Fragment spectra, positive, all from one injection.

{"spectrumId": 1, "precursorMz": 207.1017, "charge": "1+", "productMz": [69.0339,91.0542,105.0698,107.0857,119.0492,119.0855,123.0802,129.0698,133.1011,143.0855,147.0443,147.0804,161.0961,165.0909,175.0390,179.1067,189.0907,207.1015], "I": [8,27,33,9,12,77,10,17,36,36,9,100,50,16,10,13,23,87], "annotation": ["","C7H7+","C8H9+","C8H11+","C8H7O+ (loss of C4H8O2)","C9H11+ (loss of C3H4O3)","C8H11O+ (loss of C4H4O2)","C10H9+ (loss of C2H6O3)","C10H13+ (loss of C2H2O3)","C11H11+ (loss of CH2O2 + H2O)","","C10H11O+ (loss of C2H4O2)","C11H13O+ (loss of CH2O2)","C10H13O2+ (loss of C2H2O)","","C11H15O2+ (loss of CO)","C12H13O2+ (loss of H2O)","precursor"]}
Assignment: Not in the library, but it fragments like Terrecyclic Acid (C=C1C(=O)CC2C3CCC(C(=O)O)C12CC3(C)C) offset by -42.0470 = -C3H6. Ion C12H15O3+, neutral C12H14O3. The formula is firmer than the structure. It comes off at 2.2 min.

{"spectrumId": 2, "precursorMz": 187.1329, "charge": "1+", "productMz": [69.0702,71.0495,72.0812,79.0545,81.0701,107.0855,109.1015,111.1170,123.1169,131.0853,139.1116,144.0810,145.1011,151.1117,159.0806,159.1168,169.1220,170.0965], "I": [16,29,9,13,100,16,23,9,26,10,12,9,8,13,9,12,9,18], "annotation": ["C5H9+","C4H7O+","","C6H7+","C6H9+","C8H11+ (loss of C2H8O3)","C8H13+ (loss of C2H6O3)","C8H15+ (loss of C2H4O3)","C9H15+ (loss of CH2O2 + H2O)","","C9H15O+ (loss of CH4O2)","","","C10H15O+ (loss of 2 H2O)","","","C10H17O2+ (loss of H2O)",""]}
Assignment: Ion formula C10H19O3+; adduct and structure open. Estimated probability 1.00. It comes off at 2.0 min.

{"spectrumId": 3, "precursorMz": 314.1753, "charge": "1+", "productMz": [58.0656,70.0652,107.0491,121.0645,137.0595,143.0489,145.0647,147.0800,151.0747,175.0754,201.1227,209.0956,211.1116,237.0906,239.1064,269.1172,271.1324,314.1740], "I": [65,3,20,3,4,2,3,1,1,7,1,2,1,3,2,16,7,100], "annotation": ["C3H8N+","","C7H7O+","C8H9O+","C8H9O2+","C10H7O+","C10H9O+","C10H11O+","C9H11O2+","C11H11O2+","","C15H13O+","C15H15O+","C16H13O2+ (loss of C3H11NO)","C16H15O2+ (loss of C3H9NO)","C17H17O3+ (loss of C2H7N)","C17H19O3+ (loss of C2H5N)","precursor"]}
Assignment: [M]+, C19H24NO3, COc1cc2c(cc1O)CC[N+](C)(C)C2Cc1ccc(O)cc1, Lotusine [level 2] Alternative with the same formula: Magnocurarine (COc1cc2c(cc1O)C(Cc1ccc(O)cc1)[N+](C)(C)CC2). Class: Organoheterocyclic compounds / Isoquinolines and derivatives. It comes off at 2.2 min.

{"spectrumId": 4, "precursorMz": 251.1391, "charge": "1+", "productMz": [79.0542,81.0700,84.0446,85.0283,102.0549,105.0700,122.0965,130.0498,205.1339,234.1126,251.1387], "I": [1,1,21,1,1,100,58,6,11,39,9], "annotation": ["","","C4H6NO+","","","C8H9+","C8H12N+","C5H8NO3+","C12H17N2O+ (loss of CH2O2)","C13H16NO3+ (loss of NH3)","precursor"]}
Assignment: C13H19N2O3+; most likely C13H18N2O3 as [M+H]+. No structure assigned. Likely class: Carboxylic acids and derivatives. Estimated probability 0.99. It comes off at 2.0 min.
Ranked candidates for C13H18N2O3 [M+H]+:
  0.23 2-amino-5-oxo-5-(2-phenylethylamino)pentanoic acid, NC(CCC(=O)NCCc1ccccc1)C(=O)O (in silico)
  0.77 none of these

{"spectrumId": 5, "precursorMz": 309.1235, "charge": "1+", "productMz": [70.0653,84.0809,122.0597,136.0758,146.0600,147.0443,147.0629,159.0679,160.0759,164.0704,210.0916,238.0867,249.1015,252.1004,263.1211,281.1281,291.1125,309.1235], "I": [1,1,1,2,7,4,1,2,1,3,1,1,3,1,1,18,16,100], "annotation": ["C4H8N+","C5H10N+","C7H8NO+","C8H10NO+","C9H8NO+","C9H7O2+","","C10H9NO+•","C10H10NO+","C9H10NO2+","C14H12NO+ (loss of C4H5NO2)","C15H12NO2+ (loss of C3H5NO)","C16H13N2O+ (loss of C2H4O2)","","","C17H17N2O2+ (loss of CO)","C18H15N2O2+ (loss of H2O)","precursor"]}
Assignment: C18H17N2O3+; most likely C18H16N2O3 as [M+H]+. No structure assigned. Estimated probability 0.70. It comes off at 2.2 min.

{"spectrumId": 6, "precursorMz": 274.1074, "charge": "1+", "productMz": [79.0544,84.0806,86.0966,90.0055,103.0542,107.0492,108.0442,120.0801,126.0550,131.0491,149.0598,196.0754,210.0912,228.1017,238.0868,252.3012,256.0967,274.1073], "I": [8,2,13,3,85,38,11,2,100,96,16,3,11,5,6,3,86,79], "annotation": ["C6H7+","","","","C8H7+","C7H7O+","C6H6NO+","","C6H8NO2+","C9H7O+","C9H9O2+","","C14H12NO+ (loss of CH2O2 + H2O)","C14H14NO2+ (loss of CH2O2)","C15H12NO2+ (loss of 2 H2O)","","C15H14NO3+ (loss of H2O)","precursor"]}
Assignment: Ion formula C15H16NO4+; adduct and structure open. Estimated probability 1.00. It comes off at 2.1 min.
Ranked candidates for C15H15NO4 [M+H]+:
  0.18 Cc1cc(O)cc(=O)n1C(Cc1ccccc1)C(=O)O
  0.16 Cc1c(O)c(=O)ccn1C(Cc1ccccc1)C(=O)O
  0.66 none of these

{"spectrumId": 7, "precursorMz": 389.2399, "charge": "1+", "productMz": [69.0702,86.0965,143.1178,171.1127,219.1341,239.1757,258.1454,276.1550,284.1966,389.2398], "I": [4,100,14,13,7,2,2,2,4,1], "annotation": ["","C5H12N+","C7H15N2O+","C8H15N2O2+","C9H19N2O4+","","","","","precursor"]}
Assignment: C17H33N4O6+; most likely C17H32N4O6 as [M+H]+. No structure assigned. Likely class: Polypeptides. Estimated probability 0.97. It comes off at 2.2 min.

{"spectrumId": 8, "precursorMz": 315.1806, "charge": "1+", "productMz": [58.0657,69.0702,71.0494,81.0700,85.0284,93.0699,105.0699,107.0494,107.0854,119.0855,133.0499,147.0804,151.1117,153.0183,153.1273,165.1272,173.0962,315.1791], "I": [39,20,38,21,31,26,24,20,29,32,17,20,18,23,19,56,22,100], "annotation": ["","C5H9+","C4H7O+","C6H9+","C4H5O2+","C7H9+","C8H9+","C7H7O+","C8H11+","C9H11+","C5H9O4+","C10H11O+","C10H15O+","C7H5O4+","C10H17O+","C11H17O+","C12H13O+","precursor"]}
Assignment: Ion formula C16H27O6+; adduct and structure open. Estimated probability 0.99. It comes off at 2.0 min.

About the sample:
Source given for the study: environmental samples
Acquired on: Q Exactive
Study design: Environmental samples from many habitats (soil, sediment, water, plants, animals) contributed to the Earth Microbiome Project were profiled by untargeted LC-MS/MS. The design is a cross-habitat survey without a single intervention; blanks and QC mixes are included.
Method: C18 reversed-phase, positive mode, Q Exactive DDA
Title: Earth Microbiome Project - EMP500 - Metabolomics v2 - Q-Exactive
